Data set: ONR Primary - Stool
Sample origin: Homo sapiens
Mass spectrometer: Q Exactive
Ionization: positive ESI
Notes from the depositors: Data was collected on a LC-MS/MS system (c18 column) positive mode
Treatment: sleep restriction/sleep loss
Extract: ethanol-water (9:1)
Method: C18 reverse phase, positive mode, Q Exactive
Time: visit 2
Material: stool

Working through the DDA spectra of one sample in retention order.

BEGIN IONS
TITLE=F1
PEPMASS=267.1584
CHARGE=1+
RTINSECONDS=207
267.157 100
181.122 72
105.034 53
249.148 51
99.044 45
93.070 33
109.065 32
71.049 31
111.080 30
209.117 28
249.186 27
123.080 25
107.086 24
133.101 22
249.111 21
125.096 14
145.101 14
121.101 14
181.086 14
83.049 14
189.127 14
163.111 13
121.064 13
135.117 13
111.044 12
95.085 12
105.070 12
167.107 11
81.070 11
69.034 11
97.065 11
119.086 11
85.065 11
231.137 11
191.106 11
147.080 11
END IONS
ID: No annotation.

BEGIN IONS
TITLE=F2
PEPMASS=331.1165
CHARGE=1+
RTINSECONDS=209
331.117 100 precursor
99.044 18 C5H7O2+
211.075 17 C14H11O2+
137.060 14 C8H9O2+
271.096 12 C16H15O4+ (loss of C2H4O2)
183.080 11 C13H11O+
107.085 10 C8H11+
135.080 10 C9H11O+
145.101 10 C11H13+
161.096 9 C11H13O+
121.065 6 C8H9O+
95.049 6 C6H7O+
163.111 6 C11H15O+
149.096 5 C10H13O+
125.096 5 C8H13O+
119.086 5 C9H11+
165.070 5 C13H9+
167.070 5 C9H11O3+
175.111 5 C12H15O+
93.070 5 C7H9+
105.070 5 C8H9+
189.127 4
313.180 4
185.096 4 C13H13O+
181.064 4 C13H9O+
81.070 4 C6H9+
256.073 4 C15H12O4+•
111.080 4 C7H11O+
133.101 4 C10H13+
253.087 4 C16H13O3+ (loss of C2H6O3)
228.077 4 C14H12O3+•
101.059 4 C5H9O2+
109.065 4 C7H9O+
123.080 4 C8H11O+
239.069 4
163.074 4
END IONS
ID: Best ion formula, uncertain: C18H19O6+. Estimated probability 0.83.

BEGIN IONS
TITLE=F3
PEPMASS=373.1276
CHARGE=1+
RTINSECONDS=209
137.060 100 C8H9O2+
327.122 63 C19H19O5+ (loss of CH2O2)
355.118 52 C20H19O6+ (loss of H2O)
219.065 48 C12H11O4+
337.106 21
191.070 21 C11H11O3+
285.111 12 C17H17O4+ (loss of C3H4O3)
203.070 11 C12H11O3+
309.112 8 C19H17O4+ (loss of CH2O2 + H2O)
295.095 8
328.125 7
253.086 6 C16H13O3+
356.121 5
209.080 5 C11H13O4+
220.069 4
267.102 4
177.054 4
138.063 4
161.060 2
END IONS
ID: Composition C20H21O7+; not identified further. Estimated probability 1.00.

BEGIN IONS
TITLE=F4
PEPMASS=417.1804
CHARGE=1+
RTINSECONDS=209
236.107 100 C16H14NO+
107.049 85 C7H7O+
294.112 64 C18H16NO3+
167.070 37 C9H11O3+
400.154 21 C25H22NO4+ (loss of NH3)
181.049 14 C9H9O4+
311.138 13 C18H19N2O3+
188.070 9 C11H10NO2+
252.102 9 C16H14NO2+
130.065 8 C9H8N+
237.109 7
173.059 7 C11H9O2+
234.091 7 C16H12NO+
295.115 6
205.097 5 C11H13N2O2+
401.157 4
306.112 4
146.060 3
387.145 2
83.085 2
233.081 2
357.132 2
99.044 2
123.080 2
108.052 2
END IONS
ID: Best ion formula, uncertain: C25H25N2O4+. Estimated probability 0.88.

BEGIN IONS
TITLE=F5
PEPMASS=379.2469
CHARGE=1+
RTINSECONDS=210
209.117 100 C12H17O3+
183.138 27 C11H19O2+
125.060 19 C7H9O2+
163.111 14 C11H15O+
93.070 13 C7H9+
149.096 12 C10H13O+
97.064 12 C6H9O+
191.106 11 C12H15O2+
71.049 10 C4H7O+
125.096 10 C8H13O+
121.101 10 C9H13+
109.065 10 C7H9O+
123.080 10 C8H11O+
210.120 8
95.085 8 C7H11+
99.044 7 C5H7O2+
127.111 7 C8H15O+
361.238 7 C22H33O4+ (loss of H2O)
81.070 7 C6H9+
155.107 7 C9H15O2+
197.117 7 C11H17O3+
165.127 7 C11H17O+
147.117 7 C11H15+
135.080 6 C9H11O+
95.049 6 C6H7O+
73.065 6 C4H9O+
107.085 6 C8H11+
379.248 4 precursor
69.034 4
135.117 3
121.064 3
133.101 3
173.095 3
157.101 3
99.080 3
127.075 3
END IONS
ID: Composition C22H35O5+; not identified further. Estimated probability 1.00.

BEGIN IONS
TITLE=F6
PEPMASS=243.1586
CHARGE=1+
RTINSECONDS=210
123.117 100 C9H15+
81.070 51 C6H9+
187.133 46 C10H19O3+ (loss of C3H4O)
133.101 36 C10H13+
243.158 28 precursor
83.086 23 C6H11+
93.070 18 C7H9+
67.054 14 C5H7+
57.034 12 C3H5O+
59.049 10 C3H7O+
151.111 10 C10H15O+ (loss of C3H8O3)
109.101 8 C8H13+
71.049 8 C4H7O+
105.070 7 C8H9+
111.080 7 C7H11O+
169.122 7 C10H17O2+ (loss of C3H6O2)
107.085 6 C8H11+
124.120 6
91.054 6 C7H7+
55.055 5 C4H7+
97.101 4 C7H13+
95.086 4 C7H11+
85.065 4 C5H9O+
123.080 4
141.127 3
79.055 3
188.136 3
57.070 2
END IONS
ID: C13H23O4+; most likely C13H22O4 as [M+H]+. No structure assigned. Estimated probability 0.96.

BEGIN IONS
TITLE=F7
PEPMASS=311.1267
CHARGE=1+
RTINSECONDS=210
191.070 100 C11H11O3+
133.065 41 C9H9O+
311.126 20 precursor
209.080 19 C11H13O4+
179.070 10 C10H11O3+
107.049 10 C7H7O+
269.117 10 C17H17O3+ (loss of C2H2O)
163.075 5 C10H11O2+
192.073 5
225.112 4
127.112 3
125.096 2
293.115 2
294.112 2
107.085 2
END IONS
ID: Composition C19H19O4+; not identified further. Estimated probability 0.99.

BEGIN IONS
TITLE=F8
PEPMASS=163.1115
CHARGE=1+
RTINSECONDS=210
163.112 100 precursor
93.070 24 C7H9+ (loss of C4H6O)
145.101 23 C11H13+ (loss of H2O)
121.101 19 C9H13+ (loss of C2H2O)
107.085 19 C8H11+ (loss of C3H4O)
135.117 14 C10H15+ (loss of CO)
131.049 11
79.054 11 C6H7+ (loss of C5H8O)
119.085 11 C9H11+ (loss of C2H4O)
121.065 10 C8H9O+ (loss of C3H6)
135.080 10 C9H11O+ (loss of C2H4)
81.070 10 C6H9+ (loss of C5H6O)
91.054 9 C7H7+ (loss of C4H8O)
105.070 8 C8H9+ (loss of C3H6O)
117.070 7 C9H9+ (loss of C2H6O)
67.055 6 C5H7+ (loss of C6H8O)
107.049 6 C7H7O+ (loss of C4H8)
95.049 5 C6H7O+ (loss of C5H8)
97.065 4 C6H9O+ (loss of C5H6)
55.018 4 C3H3O+
103.054 4 C8H7+ (loss of C3H8O)
69.070 4 C5H9+ (loss of C6H6O)
136.075 4
83.049 3 C5H7O+ (loss of C6H8)
69.034 3 C4H5O+ (loss of C7H10)
109.065 2 C7H9O+ (loss of C4H6)
113.963 2
95.085 2 C7H11+ (loss of C4H4O)
106.073 2
55.055 2 C4H7+
130.077 2
146.105 2
115.054 1
139.982 1
145.065 1
131.974 1
END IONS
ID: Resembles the [M+H-2H2O]+ spectrum of Dihydrojasmonic Acid (CCCCCC1C(=O)CCC1CC(=O)O, m/z 177.1274); the precursor differs by -CH2. That gives C11H15O+. The link is tentative.

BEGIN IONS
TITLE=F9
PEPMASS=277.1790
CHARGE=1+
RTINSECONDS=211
125.060 100 C7H9O2+
109.101 61 C8H13+
277.179 51 precursor
137.096 32 C9H13O+
147.117 26 C11H15+
133.101 24 C10H13+
107.085 18 C8H11+
259.169 17 C17H23O2+ (loss of H2O)
81.070 17 C6H9+
93.070 16 C7H9+
149.096 15 C10H13O+
119.085 15 C9H11+
135.080 14 C9H11O+
97.065 14 C6H9O+
105.070 13 C8H9+
139.075 13 C8H11O2+
95.086 12 C7H11+
191.106 12 C12H15O2+ (loss of C5H10O)
111.080 11 C7H11O+
67.055 11 C5H7+
145.101 11 C11H13+
157.101 11 C12H13+
159.117 10 C12H15+
109.065 10 C7H9O+
121.065 10 C8H9O+
121.101 10 C9H13+
69.070 9 C5H9+
161.096 9 C11H13O+
163.111 9 C11H15O+
79.054 8 C6H7+
175.112 8 C12H15O+
69.034 7 C4H5O+
199.148 7 C15H19+ (loss of C2H6O3)
135.117 7 C10H15+
171.117 7 C13H15+
123.080 7 C8H11O+
END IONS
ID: Composition C17H25O3+; not identified further. Estimated probability 1.00.

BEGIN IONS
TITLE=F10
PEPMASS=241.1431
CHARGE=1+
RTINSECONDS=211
241.143 100 precursor
139.112 56 C9H15O+
121.101 47 C9H13+
203.127 32
93.070 25 C7H9+
81.070 24 C6H9+
69.070 20 C5H9+
97.065 14 C6H9O+
95.085 11 C7H11+
79.054 10 C6H7+
107.086 9 C8H11+
97.101 9 C7H13+
149.096 7 C10H13O+ (loss of C3H8O3)
83.049 6 C5H7O+
111.117 6 C8H15+
67.054 6 C5H7+
101.060 6 C5H9O2+
167.106 5
223.132 5
55.055 4 C4H7+
185.116 4
125.096 4 C8H13O+
57.034 4 C3H5O+
131.085 4 C10H11+
99.044 4 C5H7O2+
205.122 4
195.101 4
119.085 4 C9H11+
123.117 3
111.080 3 C7H11O+
145.101 3
123.080 2 C8H11O+
133.101 2
122.104 2
69.034 2 C4H5O+
199.111 2
END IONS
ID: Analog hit: 10-Methoxy-10-oxodecanoic acid | COC(=O)CCCCCCCCC(=O)O | [M+H-H2O]+ | delta +42.0106 | +C2H2O. Ion formula C13H21O4+. The link is tentative.

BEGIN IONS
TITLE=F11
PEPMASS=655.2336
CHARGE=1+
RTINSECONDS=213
205.047 100 C9H10NaO4+
232.071 15 C11H13NaO4+•
429.156 10 C23H25O8+
218.055 10 C10H11NaO4+•
245.078 10 C12H14NaO4+
362.962 8
335.369 8
655.234 8 precursor
246.966 8
357.034 7
509.578 6
264.910 6
77.009 6
60.933 6
END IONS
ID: C32H40NaO13+; most likely C32H40O13 as [M+Na]+. No structure assigned. Estimated probability 0.93.
Possible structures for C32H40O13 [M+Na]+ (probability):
COc1cc(C(O)C(CO)Oc2c(OC)cc(C(O)C(CO)Oc3c(OC)cc(C=CCO)cc3OC)cc2OC)ccc1O (in silico): 8%
COc1cc(C(O)C(CO)Oc2c(OC)cc(C=CCO)cc2OC)ccc1OC(CO)C(O)c1cc(OC)c(O)c(OC)c1 (in silico): 3%
not listed: 89%

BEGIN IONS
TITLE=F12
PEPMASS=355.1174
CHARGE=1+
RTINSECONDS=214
355.118 100 precursor
313.107 72 C18H17O5+ (loss of C2H2O)
271.095 22 C16H15O4+ (loss of C4H4O2)
281.081 16 C17H13O4+ (loss of C3H6O2)
277.085 14 C18H13O3+ (loss of C2H6O3)
97.065 12 C6H9O+
125.096 11 C8H13O+
151.039 7 C8H7O3+
99.044 6 C5H7O2+
165.091 5 C10H13O2+
93.070 5 C7H9+
95.086 5 C7H11+
81.070 5 C6H9+
109.064 5 C7H9O+
169.084 5
145.101 4 C11H13+
161.096 4 C11H13O+
137.060 4 C8H9O2+
127.075 4 C7H11O2+
337.108 4
149.095 4 C10H13O+
109.101 4 C8H13+
314.111 4
327.121 4
111.080 3 C7H11O+
149.061 3 C9H9O2+
123.080 3 C8H11O+
309.111 3 C19H17O4+ (loss of CH2O2)
121.101 3 C9H13+
79.054 3 C6H7+
99.081 3 C6H11O+
107.086 3 C8H11+
351.311 3
189.092 3
126.091 3
91.054 3
END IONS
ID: Composition C20H19O6+; not identified further. Estimated probability 0.95.

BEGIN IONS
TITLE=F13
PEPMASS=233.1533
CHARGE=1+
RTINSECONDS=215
233.153 100 precursor
173.132 43 C13H17+ (loss of C2H4O2)
175.111 38 C12H15O+ (loss of C3H6O)
145.101 33 C11H13+ (loss of C4H8O2)
215.144 30
119.085 30 C9H11+
173.096 25 C12H13O+ (loss of C3H8O)
105.070 25 C8H9+
159.117 23 C12H15+ (loss of C3H6O2)
163.112 22 C11H15O+ (loss of C4H6O)
135.080 22 C9H11O+ (loss of C6H10O)
147.080 19 C10H11O+ (loss of C5H10O)
133.101 19 C10H13+
131.086 17 C10H11+
161.096 17 C11H13O+ (loss of C4H8O)
191.106 17 C12H15O2+ (loss of C3H6)
107.086 15 C8H11+
109.065 15 C7H9O+
187.111 14 C13H15O+ (loss of C2H6O)
173.060 9
147.117 9 C11H15+ (loss of C4H6O2)
81.070 9 C6H9+
157.101 8 C12H13+ (loss of C3H8O2)
95.049 8 C6H7O+
197.133 8 C15H17+ (loss of 2 H2O)
159.080 8 C11H11O+ (loss of C4H10O)
145.064 8 C10H9O+ (loss of C5H12O)
186.131 8
187.148 8 C14H19+ (loss of CH2O2)
93.070 8 C7H9+
215.108 8
121.101 7 C9H13+
123.080 7 C8H11O+
71.050 7 C4H7O+
205.086 7
143.085 7 C11H11+ (loss of C4H10O2)
END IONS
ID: Composition C15H21O2+; not identified further. Estimated probability 1.00.

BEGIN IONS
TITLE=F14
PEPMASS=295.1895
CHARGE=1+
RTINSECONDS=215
127.112 100 C8H15O+
95.085 88 C7H11+
209.117 87 C12H17O3+ (loss of C5H10O)
125.059 83 C7H9O2+
107.085 78 C8H11+
71.049 72 C4H7O+
93.070 62 C7H9+
107.049 55 C7H7O+
295.187 55 precursor
109.101 52 C8H13+
121.101 49 C9H13+
163.112 48 C11H15O+
109.065 48 C7H9O+
191.106 47 C12H15O2+
123.080 44 C8H11O+
155.106 44 C9H15O2+
277.180 43 C17H25O3+ (loss of H2O)
81.070 42 C6H9+
97.065 42 C6H9O+
119.086 41 C9H11+
111.080 41 C7H11O+
259.169 41 C17H23O2+ (loss of 2 H2O)
145.101 41 C11H13+
105.070 40 C8H9+
133.101 39 C10H13+
125.096 38 C8H13O+
191.143 37 C13H19O+
99.080 37 C6H11O+
277.145 37
173.133 35 C13H17+
167.143 35 C11H19O+
149.132 35 C11H17+
173.096 35
99.044 35 C5H7O2+
165.127 34 C11H17O+
151.111 32 C10H15O+
END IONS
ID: C17H27O4+; most likely C17H26O4 as [M+H]+. No structure assigned. Estimated probability 0.85.

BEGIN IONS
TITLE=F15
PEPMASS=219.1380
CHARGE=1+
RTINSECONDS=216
175.075 100 C11H11O2+ (loss of C3H8)
219.137 45 precursor
159.117 32 C12H15+ (loss of C2H4O2)
201.128 15 C14H17O+ (loss of H2O)
131.086 13 C10H11+ (loss of C4H8O2)
159.080 12 C11H11O+ (loss of C3H8O)
173.133 11 C13H17+ (loss of CH2O2)
161.096 9 C11H13O+ (loss of C3H6O)
145.101 9 C11H13+ (loss of C3H6O2)
105.070 9 C8H9+
189.091 8 C12H13O2+ (loss of C2H6)
149.096 8 C10H13O+ (loss of C4H6O)
121.065 8 C8H9O+ (loss of C6H10O)
119.085 7 C9H11+
91.054 7 C7H7+
174.067 7
107.086 7 C8H11+
176.079 6
147.080 6 C10H11O+ (loss of C4H8O)
81.070 6 C6H9+
191.143 6 C13H19O+ (loss of CO)
201.091 6
173.096 6 C12H13O+ (loss of C2H6O)
191.106 6 C12H15O2+ (loss of C2H4)
177.090 6 C11H13O2+ (loss of C3H6)
109.065 6 C7H9O+
117.070 6 C9H9+
133.101 5 C10H13+ (loss of C4H6O2)
183.117 5 C14H15+ (loss of 2 H2O)
163.076 5 C10H11O2+ (loss of C4H8)
135.080 5 C9H11O+ (loss of C5H8O)
157.101 5 C12H13+ (loss of C2H6O2)
123.080 5 C8H11O+ (loss of C6H8O)
93.070 3
162.067 3
177.127 3
END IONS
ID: Composition C14H19O2+; not identified further. Estimated probability 1.00.

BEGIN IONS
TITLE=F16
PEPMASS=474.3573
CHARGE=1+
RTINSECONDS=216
474.357 100 precursor
128.070 36 C6H10NO2+
299.235 4
100.075 4 C5H10NO+
182.092 4
140.107 3 C8H14NO+
81.033 3 C5H5O+
161.132 2 C12H17+
147.117 2 C11H15+
110.060 2 C6H8NO+
99.044 2 C5H7O2+
156.102 1
281.225 1
107.086 1
116.070 1
145.101 1
173.132 1
121.101 1
END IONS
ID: Composition C29H48NO4+; not identified further. Estimated probability 0.93.

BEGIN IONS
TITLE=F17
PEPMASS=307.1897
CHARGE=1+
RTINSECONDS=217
307.189 100 precursor
99.044 44 C5H7O2+
288.195 33
163.112 33 C11H15O+
289.180 32 C18H25O3+ (loss of H2O)
135.080 28 C9H11O+
123.080 28 C8H11O+
149.096 27 C10H13O+
271.169 24 C18H23O2+ (loss of 2 H2O)
93.070 23 C7H9+
95.085 22 C7H11+
109.065 21 C7H9O+
95.049 20 C6H7O+
119.086 20 C9H11+
107.086 19 C8H11+
125.096 19 C8H13O+
71.049 19 C4H7O+
289.146 19
221.117 18 C13H17O3+ (loss of C5H10O)
165.091 18 C10H13O2+
91.054 17 C7H7+
121.065 17 C8H9O+
137.096 17 C9H13O+
145.101 17 C11H13+
161.096 16 C11H13O+
133.101 15 C10H13+
121.101 13 C9H13+
67.054 9 C5H7+
97.065 9 C6H9O+
177.090 9 C11H13O2+
163.075 9 C10H11O2+
187.112 9 C13H15O+
151.075 9 C9H11O2+
83.049 8 C5H7O+
153.091 8 C9H13O2+
205.123 8 C13H17O2+
END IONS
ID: Composition C18H27O4+; not identified further. Estimated probability 0.97.

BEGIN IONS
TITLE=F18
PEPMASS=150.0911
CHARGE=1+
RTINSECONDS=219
150.091 100 precursor
108.081 22 C7H10N+ (loss of C2H2O)
93.070 17 C7H9+ (loss of C2H3NO)
107.085 12 C8H11+ (loss of HNCO)
105.033 11 C7H5O+ (loss of C2H7N)
121.101 9
91.054 8 C7H7+ (loss of C2H5NO)
105.070 8 C8H9+ (loss of CH3NO)
123.080 7 C8H11O+ (loss of HCN)
131.085 5
79.054 5 C6H7+ (loss of C3H5NO)
81.070 5 C6H9+ (loss of C3H3NO)
121.065 5 C8H9O+ (loss of CH3N)
109.065 5 C7H9O+ (loss of C2H3N)
55.018 5 C3H3O+ (loss of C6H9N)
67.055 4 C5H7+ (loss of C4H5NO)
95.049 4 C6H7O+ (loss of C3H5N)
95.085 4 C7H11+ (loss of C2HNO)
69.034 3 C4H5O+ (loss of C5H7N)
122.096 3 C8H12N+ (loss of CO)
141.054 2
123.044 2
133.101 2
107.049 2 C7H7O+ (loss of C2H5N)
65.039 2 C5H5+ (loss of C4H7NO)
133.065 2 C9H9O+ (loss of NH3)
103.054 2 C8H7+ (loss of CH5NO)
53.039 2 C4H5+ (loss of C5H7NO)
69.070 1 C5H9+ (loss of C4H3NO)
109.101 1
55.055 1 C4H7+ (loss of C5H5NO)
132.080 1 C9H10N+ (loss of H2O)
122.104 1
92.057 1
123.117 1
131.049 1
END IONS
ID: Composition C9H12NO+; not identified further. Estimated probability 0.99.
